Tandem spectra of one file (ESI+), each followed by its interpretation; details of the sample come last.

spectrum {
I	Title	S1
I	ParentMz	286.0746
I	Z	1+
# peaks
82.9451 [8%], 91.8909 [5%], 121.0764 [5%] "C7H9N2+", 222.1030 [15%] "C14H12N3+ loss of CHClO", 250.0981 [20%] "C15H12N3O+ loss of HCl"
286.0745 [100%] "C15H13ClN3O+ (precursor)"
}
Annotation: Ion C15H13ClN3O+, likely [M+H]+ of C15H12ClN3O; structure open. Elutes at 2.4 min.
Chance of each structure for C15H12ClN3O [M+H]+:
7-Aminoclonazepam, Nc1ccc2c(c1)C(c1ccccc1Cl)=NCC(=O)N2, p=47%
none of these, p=53%

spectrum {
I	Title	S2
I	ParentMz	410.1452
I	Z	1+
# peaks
85.0286 [6%] "C4H5O2+", 99.0079 [4%] "C4H3O3+", 141.0187 [5%] "C6H5O4+", 145.0134 [4%], 171.0807 [100%] "C12H11O+"
172.0841 [16%], 183.0810 [6%] "C13H11O+", 211.0756 [15%] "C14H11O2+", 213.0913 [8%] "C14H13O2+", 217.0865 [8%] "C13H13O3+"
239.0710 [3%], 265.0861 [5%] "C17H13O3+", 293.0810 [6%] "C18H13O4+", 311.0917 [5%] "C18H15O5+ loss of CH9NO4", 375.1077 [7%] "C19H19O8+ loss of H2O + NH3"
}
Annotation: Ion C19H24NO9+, likely [M+NH4]+ of C19H20O9; structure open. Elutes at 3.0 min.

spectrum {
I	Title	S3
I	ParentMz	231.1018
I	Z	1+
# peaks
62.0605 [3%], 170.0729 [4%], 185.0966 [100%] "C13H13O+ loss of CH2O2", 186.0998 [15%], 231.1018 [4%] "C14H15O3+ (precursor)"
}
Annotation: Ion C14H15O3+, likely [M+H]+ of C14H14O3; structure open. Elutes at 4.3 min.

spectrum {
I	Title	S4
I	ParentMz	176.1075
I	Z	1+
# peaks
86.9180 [5%], 117.0702 [100%] "C9H9+ loss of C2H5NO", 119.0496 [10%] "C8H7O+ loss of C3H7N", 149.0236 [8%]
}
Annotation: Composition C11H14NO+; not identified further. Elutes at 4.8 min.

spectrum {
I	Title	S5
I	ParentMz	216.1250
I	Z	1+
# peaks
81.0449 [23%] "C4H5N2+", 95.0607 [17%] "C5H7N2+", 97.0762 [24%] "C5H9N2+", 107.0606 [28%] "C6H7N2+", 108.0558 [17%] "C5H6N3+"
110.0716 [22%] "C5H8N3+", 122.0718 [35%] "C6H8N3+ loss of C5H6N2", 133.0639 [18%] "C7H7N3+•", 134.0716 [100%] "C7H8N3+ loss of C4H6N2", 135.0670 [24%] "C6H7N4+ loss of C5H7N"
135.0796 [17%] "C7H9N3+•", 136.0876 [25%] "C7H10N3+ loss of C4H4N2", 148.0872 [27%] "C8H10N3+ loss of C3H4N2", 149.0826 [44%] "C7H9N4+ loss of C4H5N", 161.0824 [15%] "C8H9N4+ loss of C3H5N"
173.0826 [23%] "C9H9N4+ loss of C2H5N", 174.0911 [41%] "C9H10N4+•", 175.0984 [96%] "C9H11N4+ loss of C2H3N", 176.0939 [40%] "C8H10N5+ loss of C3H4", 177.1013 [22%]
200.0937 [36%] "C10H10N5+ loss of CH4", 216.1246 [93%] "C11H14N5+ (precursor)"
}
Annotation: Composition C11H14N5+; not identified further. Elutes at 7.9 min.

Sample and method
Source: Homo sapiens
Acquired on: Q Exactive
This injection: material: serum
Data set: U19 T1000 Serum Untargeted Metabolomics
